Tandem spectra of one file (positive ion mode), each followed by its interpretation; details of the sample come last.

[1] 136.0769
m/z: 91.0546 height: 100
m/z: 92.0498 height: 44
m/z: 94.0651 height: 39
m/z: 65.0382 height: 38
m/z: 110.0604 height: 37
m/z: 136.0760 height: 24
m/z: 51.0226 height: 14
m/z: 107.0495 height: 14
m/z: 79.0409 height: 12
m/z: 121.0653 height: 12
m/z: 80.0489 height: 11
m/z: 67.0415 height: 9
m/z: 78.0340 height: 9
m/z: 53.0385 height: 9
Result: Ion formula C8H10NO+; adduct and structure open. May be an in-source fragment. RT = 1.0 min.
Annotated peaks: 136.0760 = C8H10NO+ (precursor) | 110.0604 = C6H8NO+ (C2H2 lost) | 107.0495 = C7H7O+ (CH3N lost) | 94.0651 = C6H8N+ (C2H2O lost) | 92.0498 = C6H6N+ (C2H4O lost) | 91.0546 = C7H7+ (CH3NO lost) | 80.0489 = C5H6N+ (C3H4O lost) | 78.0340 = C5H4N+ (C3H6O lost) | 65.0382 = C5H5+ (C3H5NO lost) | 53.0385 = C4H5+ (C4H5NO lost) | 51.0226 = C4H3+ (C4H7NO lost)

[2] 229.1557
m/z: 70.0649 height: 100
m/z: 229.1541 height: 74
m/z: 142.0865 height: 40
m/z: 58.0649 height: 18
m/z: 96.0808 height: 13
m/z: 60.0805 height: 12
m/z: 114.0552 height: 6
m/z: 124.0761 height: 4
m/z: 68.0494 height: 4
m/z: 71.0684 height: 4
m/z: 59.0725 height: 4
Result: Ion formula C11H21N2O3+; adduct and structure open. RT = 1.2 min.
Possible structures for C11H20N2O3 [M]+ (probability): Tmap, CC(C(=O)N1CCCC1C(=O)[O-])[N+](C)(C)C: 0.30 | other: 0.70
Annotated peaks: 229.1541 = C11H21N2O3+ (precursor) | 142.0865 = C7H12NO2+ (C4H9NO lost) | 124.0761 = C7H10NO+ | 114.0552 = C5H8NO2+ | 96.0808 = C6H10N+ | 70.0649 = C4H8N+ | 60.0805 = C3H10N+ | 58.0649 = C3H8N+

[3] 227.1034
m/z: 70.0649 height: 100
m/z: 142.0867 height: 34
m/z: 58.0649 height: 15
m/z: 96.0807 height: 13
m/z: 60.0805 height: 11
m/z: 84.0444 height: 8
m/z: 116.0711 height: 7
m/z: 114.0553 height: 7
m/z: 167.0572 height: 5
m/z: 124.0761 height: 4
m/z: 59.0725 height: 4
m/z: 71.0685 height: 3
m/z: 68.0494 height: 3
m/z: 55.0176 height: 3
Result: C10H15N2O4+; most likely C10H14N2O4 as [M+H]+. No structure assigned. RT = 1.3 min.
Annotated peaks: 142.0867 = C7H12NO2+ (C3H3NO2 lost) | 116.0711 = C5H10NO2+ | 114.0553 = C5H8NO2+ | 96.0807 = C6H10N+ | 84.0444 = C4H6NO+ | 70.0649 = C4H8N+ | 60.0805 = C3H10N+ | 58.0649 = C3H8N+

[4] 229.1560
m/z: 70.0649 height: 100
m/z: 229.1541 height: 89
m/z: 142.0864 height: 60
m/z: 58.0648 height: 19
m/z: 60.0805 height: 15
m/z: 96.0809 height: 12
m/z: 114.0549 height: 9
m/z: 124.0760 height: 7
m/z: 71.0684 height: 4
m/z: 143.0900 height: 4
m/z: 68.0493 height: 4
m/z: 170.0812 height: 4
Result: Ion formula C11H21N2O3+; adduct and structure open. Class: Carboxylic acids and derivatives. RT = 1.1 min.
Possible structures for C11H20N2O3 [M]+ (probability): Tmap, CC(C(=O)N1CCCC1C(=O)[O-])[N+](C)(C)C: 0.30 | other: 0.70
Annotated peaks: 229.1541 = C11H21N2O3+ (precursor) | 142.0864 = C7H12NO2+ (C4H9NO lost) | 124.0760 = C7H10NO+ | 114.0549 = C5H8NO2+ | 96.0809 = C6H10N+ | 70.0649 = C4H8N+ | 60.0805 = C3H10N+ | 58.0648 = C3H8N+

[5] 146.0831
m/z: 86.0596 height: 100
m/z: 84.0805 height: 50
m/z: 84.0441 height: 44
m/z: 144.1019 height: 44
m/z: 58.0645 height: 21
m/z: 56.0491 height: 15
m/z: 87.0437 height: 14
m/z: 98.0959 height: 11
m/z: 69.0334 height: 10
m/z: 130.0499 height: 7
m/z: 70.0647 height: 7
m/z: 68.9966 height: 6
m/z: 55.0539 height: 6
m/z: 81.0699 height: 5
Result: C6H12NO3+; most likely C6H11NO3 as [M+H]+. No structure assigned. RT = 0.9 min.
Possible structures for C6H11NO3 [M+H]+ (probability): 4-acetamidobutanoate, CC(=O)NCCCC(=O)O: 0.26 | other: 0.74
Annotated peaks: 130.0499 = C5H8NO3+ (CH4 lost) | 87.0437 = C4H7O2+ (C2H5NO lost) | 86.0596 = C4H8NO+ (C2H4O2 lost) | 84.0805 = C5H10N+ (CH2O3 lost) | 84.0441 = C4H6NO+ (C2H6O2 lost) | 70.0647 = C4H8N+ (C2H4O3 lost) | 69.0334 = C4H5O+ (C2H7NO2 lost) | 68.9966 = C3HO2+ (C3H11NO lost) | 58.0645 = C3H8N+ (C3H4O3 lost) | 56.0491 = C3H6N+ (C3H6O3 lost) | 55.0539 = C4H7+ (C2H5NO3 lost)

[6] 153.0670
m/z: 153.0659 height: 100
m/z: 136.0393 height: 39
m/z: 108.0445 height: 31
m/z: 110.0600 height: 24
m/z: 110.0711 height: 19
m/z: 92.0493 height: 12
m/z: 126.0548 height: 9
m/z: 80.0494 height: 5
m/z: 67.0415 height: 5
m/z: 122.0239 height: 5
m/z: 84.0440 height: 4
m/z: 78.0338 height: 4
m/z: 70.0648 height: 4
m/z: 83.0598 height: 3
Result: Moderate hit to N1-Methyl-2-pyridone-5-carboxamide, Cn1cc(C(=N)O)ccc1=O; C7H8N2O2 as [M+H]+. The formula is firmer than the structure. Belongs to Pyridines and derivatives. RT = 1.0 min.
Annotated peaks: 136.0393 = C7H6NO2+ (NH3 lost) | 122.0239 = C6H4NO2+ (CH5N lost) | 110.0600 = C6H8NO+ (HNCO lost) | 108.0445 = C6H6NO+ (CH3NO lost) | 92.0493 = C6H6N+ (CH3NO2 lost) | 84.0440 = C4H6NO+ (C3H3NO lost) | 80.0494 = C5H6N+ (C2H3NO2 lost) | 78.0338 = C5H4N+ (C2H5NO2 lost)

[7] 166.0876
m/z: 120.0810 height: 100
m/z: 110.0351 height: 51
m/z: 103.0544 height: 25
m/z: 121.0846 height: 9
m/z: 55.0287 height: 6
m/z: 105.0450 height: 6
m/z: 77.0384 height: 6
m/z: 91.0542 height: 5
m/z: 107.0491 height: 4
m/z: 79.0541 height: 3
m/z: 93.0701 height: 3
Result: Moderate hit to Phenylalanine, NC(Cc1ccccc1)C(=O)O; C9H11NO2 as [M+H]+. The formula is firmer than the structure. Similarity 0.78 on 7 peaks. RT = 1.5 min.
Annotated peaks: 120.0810 = C8H10N+ (CH2O2 lost) | 107.0491 = C7H7O+ (C2H5NO lost) | 103.0544 = C8H7+ (CH5NO2 lost) | 93.0701 = C7H9+ (C2H3NO2 lost) | 91.0542 = C7H7+ (C2H5NO2 lost) | 79.0541 = C6H7+ (C3H5NO2 lost) | 77.0384 = C6H5+ (C3H7NO2 lost)

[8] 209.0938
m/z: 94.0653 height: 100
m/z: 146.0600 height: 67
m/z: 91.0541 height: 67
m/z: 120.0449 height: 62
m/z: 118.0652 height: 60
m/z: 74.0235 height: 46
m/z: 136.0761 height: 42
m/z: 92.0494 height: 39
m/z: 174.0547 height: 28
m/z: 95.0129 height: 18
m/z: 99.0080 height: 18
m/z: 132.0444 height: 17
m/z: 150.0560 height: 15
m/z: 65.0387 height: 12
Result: [M+H]+, C10H12N2O3, O=C(O)C(N)CC(=O)c1ccccc1N, Kynurenine [level 2]. Class: Organic oxygen compounds / Organooxygen compounds. RT = 1.8 min.
Annotated peaks: 174.0547 = C10H8NO2+ (H2O + NH3 lost) | 150.0560 = C8H8NO2+ (C2H5NO lost) | 146.0600 = C9H8NO+ (CH5NO2 lost) | 136.0761 = C8H10NO+ from *CC(=O)c1ccccc1N | 132.0444 = C8H6NO+ (C2H7NO2 lost) | 120.0449 = C7H6NO+ from *C(=O)c1ccccc1N | 118.0652 = C8H8N+ (C2H5NO3 lost) | 99.0080 = C4H3O3+ | 94.0653 = C6H8N+ from *c1ccccc1N | 92.0494 = C6H6N+ from *c1ccccc1N | 91.0541 = C7H7+ | 74.0235 = C2H4NO2+ | 65.0387 = C5H5+

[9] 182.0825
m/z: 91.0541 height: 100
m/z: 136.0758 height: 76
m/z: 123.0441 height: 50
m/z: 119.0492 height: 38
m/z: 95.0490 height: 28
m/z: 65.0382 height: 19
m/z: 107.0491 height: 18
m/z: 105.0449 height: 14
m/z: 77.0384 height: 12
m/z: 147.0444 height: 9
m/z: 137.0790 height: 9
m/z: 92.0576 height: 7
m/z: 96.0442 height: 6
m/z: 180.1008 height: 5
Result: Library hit: Tyrosine; C9H11NO3; [M+H]+; NC(Cc1ccc(O)cc1)C(=O)O. Class: Organic acids and derivatives / Carboxylic acids and derivatives. RT = 0.9 min.
Annotated peaks: 147.0444 = C9H7O2+ (H2O + NH3 lost) | 136.0758 = C8H10NO+ tyrosine immonium | 123.0441 = C7H7O2+ (C2H5NO lost) | 119.0492 = C8H7O+ (CH5NO2 lost) | 107.0491 = C7H7O+ hydroxybenzyl | 95.0490 = C6H7O+ from *c1ccc(O)cc1 | 91.0541 = C7H7+ benzyl/tropylium | 77.0384 = C6H5+ phenyl | 65.0382 = C5H5+

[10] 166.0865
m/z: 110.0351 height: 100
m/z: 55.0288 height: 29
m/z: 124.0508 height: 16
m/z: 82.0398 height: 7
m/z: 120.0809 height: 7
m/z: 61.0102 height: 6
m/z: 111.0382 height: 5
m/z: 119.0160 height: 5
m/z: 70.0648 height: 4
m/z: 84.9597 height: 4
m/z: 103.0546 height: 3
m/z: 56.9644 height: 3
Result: Ion formula C9H12NO2+; adduct and structure open. RT = 1.3 min.
Annotated peaks: 120.0809 = C8H10N+ (CH2O2 lost) | 70.0648 = C4H8N+ (C5H4O2 lost)

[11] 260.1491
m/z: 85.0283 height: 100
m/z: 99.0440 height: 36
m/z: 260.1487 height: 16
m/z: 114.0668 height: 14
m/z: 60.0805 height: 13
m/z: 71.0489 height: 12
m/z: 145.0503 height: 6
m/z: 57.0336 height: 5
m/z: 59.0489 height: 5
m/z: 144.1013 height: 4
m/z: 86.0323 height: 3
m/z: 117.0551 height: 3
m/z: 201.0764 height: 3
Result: CAR 5:1;O, C12H21NO5, [M+H]+; acylcarnitine by its class-specific fragments. RT = 1.3 min.
Annotated peaks: 260.1487 = C12H22NO5+ (precursor) | 145.0503 = C6H9O4+ | 144.1013 = C7H14NO2+ | 99.0440 = C5H7O2+ | 85.0283 = C4H5O2+ | 71.0489 = C4H7O+ | 60.0805 = C3H10N+ | 59.0489 = C3H7O+ | 57.0336 = C3H5O+

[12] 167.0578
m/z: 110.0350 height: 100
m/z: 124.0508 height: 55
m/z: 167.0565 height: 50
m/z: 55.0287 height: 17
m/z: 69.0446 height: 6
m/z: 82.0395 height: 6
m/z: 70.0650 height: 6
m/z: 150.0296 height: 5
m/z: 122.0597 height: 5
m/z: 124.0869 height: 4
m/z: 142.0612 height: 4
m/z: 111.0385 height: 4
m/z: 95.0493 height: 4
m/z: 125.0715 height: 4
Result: C6H7N4O2+; most likely C6H6N4O2 as [M+H]+. No structure assigned. RT = 1.1 min.
Possible structures for C6H6N4O2 [M+H]+ (probability): 1-Methylxanthine, Cn1c(=O)[nH]c2nc[nH]c2c1=O: 0.09 | 5-hydroxy-4,7-dihydro-1H-imidazo[4,5-e][1,4]diazepin-8-one, O=C1NC=C(O)Nc2nc[nH]c21: 0.05 | other: 0.86
Annotated peaks: 167.0565 = C6H7N4O2+ (precursor) | 150.0296 = C6H4N3O2+ (NH3 lost) | 124.0508 = C5H6N3O+ (HNCO lost) | 110.0350 = C4H4N3O+ (C2H3NO lost) | 82.0395 = C3H4N3+ (C3H3NO2 lost) | 69.0446 = C3H5N2+ (C3H2N2O2 lost) | 55.0287 = C2H3N2+

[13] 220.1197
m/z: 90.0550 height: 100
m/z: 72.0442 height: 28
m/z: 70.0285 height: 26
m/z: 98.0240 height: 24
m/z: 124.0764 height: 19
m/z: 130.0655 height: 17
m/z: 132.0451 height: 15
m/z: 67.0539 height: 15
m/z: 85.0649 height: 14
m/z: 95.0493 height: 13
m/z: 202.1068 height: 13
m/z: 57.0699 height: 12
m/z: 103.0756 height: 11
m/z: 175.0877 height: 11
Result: Formula C9H17NO5, ion [M+H]+. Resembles pantothenic acid (CC(C)(CO)C(O)C(=O)NCCC(=O)O) but not peak for peak; possibly an isomer. RT = 1.8 min.
Annotated peaks: 202.1068 = C9H16NO4+ (H2O lost) | 124.0764 = C7H10NO+ (C2H8O4 lost) | 103.0756 = C5H11O2+ | 98.0240 = C4H4NO2+ | 95.0493 = C6H7O+ | 90.0550 = C3H8NO2+ | 85.0649 = C5H9O+ | 72.0442 = C3H6NO+ | 70.0285 = C3H4NO+ | 67.0539 = C5H7+ | 57.0699 = C4H9+

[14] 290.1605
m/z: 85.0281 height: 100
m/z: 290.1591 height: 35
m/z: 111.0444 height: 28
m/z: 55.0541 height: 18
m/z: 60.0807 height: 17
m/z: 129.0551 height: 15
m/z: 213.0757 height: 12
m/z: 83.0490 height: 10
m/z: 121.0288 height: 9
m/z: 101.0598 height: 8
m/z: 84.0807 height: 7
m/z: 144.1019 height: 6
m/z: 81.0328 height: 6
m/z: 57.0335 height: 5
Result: CAR 6:1;O2, C13H23NO6, [M+H]+ (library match). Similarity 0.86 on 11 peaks. RT = 1.8 min.
Annotated peaks: 290.1591 = C13H24NO6+ (precursor) | 213.0757 = C10H13O5+ (C3H11NO lost) | 144.1019 = C7H14NO2+ | 129.0551 = C6H9O3+ | 111.0444 = C6H7O2+ | 101.0598 = C5H9O2+ | 85.0281 = C4H5O2+ | 83.0490 = C5H7O+ | 60.0807 = C3H10N+ | 57.0335 = C3H5O+ | 55.0541 = C4H7+

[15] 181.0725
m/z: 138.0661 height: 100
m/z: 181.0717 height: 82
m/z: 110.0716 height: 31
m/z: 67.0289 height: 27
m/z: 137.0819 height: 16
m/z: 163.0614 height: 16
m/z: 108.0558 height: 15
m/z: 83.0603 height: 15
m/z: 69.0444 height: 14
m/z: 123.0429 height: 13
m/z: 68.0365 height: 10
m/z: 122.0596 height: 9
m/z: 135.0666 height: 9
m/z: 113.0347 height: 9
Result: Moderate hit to Theobromine, Cn1cnc2c1c(=O)[nH]c(=O)n2C; C7H8N4O2 as [M+H]+. The formula is firmer than the structure. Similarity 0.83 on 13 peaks. RT = 1.8 min.
Annotated peaks: 181.0717 = C7H9N4O2+ (precursor) | 163.0614 = C7H7N4O+ (H2O lost) | 138.0661 = C6H8N3O+ (HNCO lost) | 137.0819 = C6H9N4+ (CO2 lost) | 135.0666 = C6H7N4+ (CH2O2 lost) | 113.0347 = C4H5N2O2+ (C3H4N2 lost) | 110.0716 = C5H8N3+ (C2HNO2 lost) | 108.0558 = C5H6N3+ (C2H3NO2 lost) | 83.0603 = C4H7N2+ (C3H2N2O2 lost) | 69.0444 = C3H5N2+ | 67.0289 = C3H3N2+

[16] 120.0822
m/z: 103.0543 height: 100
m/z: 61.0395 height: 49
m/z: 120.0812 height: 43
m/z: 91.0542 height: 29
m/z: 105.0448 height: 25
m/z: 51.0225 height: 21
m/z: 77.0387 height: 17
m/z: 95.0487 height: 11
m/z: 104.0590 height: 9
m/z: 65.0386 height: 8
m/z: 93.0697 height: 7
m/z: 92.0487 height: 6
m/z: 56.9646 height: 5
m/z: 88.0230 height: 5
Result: Ion formula C8H10N+; adduct and structure open. May be an in-source fragment. RT = 1.5 min.
Annotated peaks: 120.0812 = C8H10N+ (precursor) | 103.0543 = C8H7+ (NH3 lost) | 93.0697 = C7H9+ (HCN lost) | 92.0487 = C6H6N+ (C2H4 lost) | 91.0542 = C7H7+ (CH3N lost) | 77.0387 = C6H5+ (C2H5N lost) | 65.0386 = C5H5+ (C3H5N lost) | 51.0225 = C4H3+ (C4H7N lost)

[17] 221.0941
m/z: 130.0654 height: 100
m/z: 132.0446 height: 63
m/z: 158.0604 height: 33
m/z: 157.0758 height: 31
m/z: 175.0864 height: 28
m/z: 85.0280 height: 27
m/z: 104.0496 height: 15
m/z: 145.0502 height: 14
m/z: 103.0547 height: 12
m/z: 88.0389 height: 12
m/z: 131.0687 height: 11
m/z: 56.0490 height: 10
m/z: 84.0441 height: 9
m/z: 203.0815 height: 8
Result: C11H13N2O3+; most likely C11H12N2O3 as [M+H]+. No structure assigned. Class: Indoles and derivatives. RT = 1.2 min.
Possible structures for C11H12N2O3 [M+H]+ (probability): Oxindolylalanine, NC(CC1C(=O)Nc2ccccc21)C(=O)O: 0.39 | 2-amino-3-(3-hydroxyindol-3-yl)propanoic acid, NC(CC1(O)C=Nc2ccccc21)C(=O)O: 0.05 | 2-(3-amino-2-oxo-3,4-dihydro-1H-quinolin-4-yl)acetic acid, NC1C(=O)Nc2ccccc2C1CC(=O)O: 0.04 | NC1CC2(O)C(O)c3ccccc3N2C1=O (in silico): 0.03 | other: 0.49
Annotated peaks: 203.0815 = C11H11N2O2+ (H2O lost) | 175.0864 = C10H11N2O+ (CH2O2 lost) | 158.0604 = C10H8NO+ (CH5NO2 lost) | 157.0758 = C10H9N2+ (CH2O2 + H2O lost) | 132.0446 = C8H6NO+ (C3H7NO2 lost) | 130.0654 = C9H8N+ (C2H5NO3 lost) | 104.0496 = C7H6N+ | 103.0547 = C8H7+ | 88.0389 = C3H6NO2+ | 85.0280 = C4H5O2+ | 84.0441 = C4H6NO+ | 56.0490 = C3H6N+

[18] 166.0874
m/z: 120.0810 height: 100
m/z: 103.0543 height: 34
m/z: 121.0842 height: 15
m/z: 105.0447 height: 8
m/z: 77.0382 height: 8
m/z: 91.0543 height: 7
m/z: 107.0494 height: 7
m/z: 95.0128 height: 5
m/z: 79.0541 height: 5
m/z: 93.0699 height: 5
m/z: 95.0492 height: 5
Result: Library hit: Phenylalanine; C9H11NO2; [M+H]+; NC(Cc1ccccc1)C(=O)O. Belongs to Carboxylic acids and derivatives. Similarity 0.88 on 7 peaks. RT = 1.7 min.
Annotated peaks: 120.0810 = C8H10N+ phenylalanine immonium | 107.0494 = C7H7O+ (C2H5NO lost) | 103.0543 = C8H7+ (CH5NO2 lost) | 93.0699 = C7H9+ from *Cc1ccccc1 | 91.0543 = C7H7+ benzyl/tropylium | 79.0541 = C6H7+ from *c1ccccc1 | 77.0382 = C6H5+ phenyl

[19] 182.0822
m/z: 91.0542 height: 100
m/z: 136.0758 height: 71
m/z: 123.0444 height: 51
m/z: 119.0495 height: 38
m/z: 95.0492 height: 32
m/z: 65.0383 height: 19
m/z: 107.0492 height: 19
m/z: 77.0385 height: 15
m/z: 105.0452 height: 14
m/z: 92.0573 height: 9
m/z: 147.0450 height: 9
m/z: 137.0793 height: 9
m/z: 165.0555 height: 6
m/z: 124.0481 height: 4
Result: C9H11NO3, seen as [M+H]+. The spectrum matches Tyrosine, NC(Cc1ccc(O)cc1)C(=O)O (MSI level 2). RT = 1.0 min.
Annotated peaks: 165.0555 = C9H9O3+ (NH3 lost) | 147.0450 = C9H7O2+ (H2O + NH3 lost) | 136.0758 = C8H10NO+ tyrosine immonium | 123.0444 = C7H7O2+ (C2H5NO lost) | 119.0495 = C8H7O+ (CH5NO2 lost) | 107.0492 = C7H7O+ hydroxybenzyl | 95.0492 = C6H7O+ from *c1ccc(O)cc1 | 91.0542 = C7H7+ benzyl/tropylium | 77.0385 = C6H5+ phenyl | 65.0383 = C5H5+

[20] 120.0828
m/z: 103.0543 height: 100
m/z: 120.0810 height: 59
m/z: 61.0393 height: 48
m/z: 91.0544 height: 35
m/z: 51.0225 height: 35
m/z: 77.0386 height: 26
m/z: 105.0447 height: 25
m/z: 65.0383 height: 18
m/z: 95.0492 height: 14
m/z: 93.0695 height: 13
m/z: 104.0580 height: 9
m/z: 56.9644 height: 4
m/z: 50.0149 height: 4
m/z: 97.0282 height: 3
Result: Ion formula C8H10N+; adduct and structure open. RT = 1.7 min.
Annotated peaks: 120.0810 = C8H10N+ (precursor) | 103.0543 = C8H7+ (NH3 lost) | 93.0695 = C7H9+ (HCN lost) | 91.0544 = C7H7+ (CH3N lost) | 77.0386 = C6H5+ (C2H5N lost) | 65.0383 = C5H5+ (C3H5N lost) | 51.0225 = C4H3+ (C4H7N lost)

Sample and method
Species: Homo sapiens
Mass spectrometer: impact II
Preparation in this study: Standard mixture and urine analysed by reversed-phase LC, positive electrospray ionization, Bruker impact II QTOF, data-dependent acquisition; high and low sample amounts, triplicate injections.
Run details: method: reversed-phase, positive mode; material: urine; dose: High concentration
Dataset: MetaboLights MTBLS1572 - GNPS Comparison of Full-Scan, Data-Dependent, and Data-Independent Acquisition Modes in Liquid Chromatography-Mass Spectrometry Based Untargeted Metabolomics.
